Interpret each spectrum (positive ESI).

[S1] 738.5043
120.968 = 0.54 = C2H2O4P+; 164.009 = 1.00 = C2H8NNaO4P+; 236.147 = 0.34; 456.368 = 0.23; 474.380 = 0.96
475.385 = 0.32; 498.372 = 0.24 = C28H53NO4P+; 575.504 = 0.59; 597.485 = 0.79 = C37H66NaO4+; 598.484 = 0.27
601.522 = 0.32; 695.464 = 0.25 = C37H69NaO8P+; 736.610 = 0.97; 738.505 = 0.35 = precursor
Assignment: The ion is C39H74NNaO8P+. (p = 0.96). Retention 8.3 min.

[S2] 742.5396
109.104 = 0.11; 120.967 = 0.13; 121.104 = 0.12; 135.120 = 0.12; 164.008 = 0.33
263.239 = 0.16 = C18H31O+; 265.247 = 0.15; 308.297 = 0.11 = C20H38NO+; 461.201 = 0.19; 575.498 = 0.10
601.517 = 1.00 = C39H69O4+; 602.520 = 0.60; 603.535 = 0.29 = C39H71O4+; 604.541 = 0.15
Assignment: The ion is C41H77NO8P+. Likely class: Glycerophospholipids. (p = 0.99). Retention 8.4 min.

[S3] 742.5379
109.103 = 0.10; 120.968 = 0.15 = C2H2O4P+; 121.103 = 0.20; 135.118 = 0.14; 137.132 = 0.11 = C10H17+
164.010 = 0.29; 184.074 = 0.17 = C5H15NO4P+; 263.240 = 0.14; 265.253 = 0.24 = C18H33O+; 598.502 = 0.11
599.498 = 0.13; 601.518 = 1.00 = C39H69O4+; 602.521 = 0.55; 603.528 = 0.36
Assignment: The ion is C41H77NO8P+. (p = 0.99). Retention 8.4 min.

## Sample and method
Instrument: maXis
Method: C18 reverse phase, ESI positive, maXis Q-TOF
Run type: blank
Title: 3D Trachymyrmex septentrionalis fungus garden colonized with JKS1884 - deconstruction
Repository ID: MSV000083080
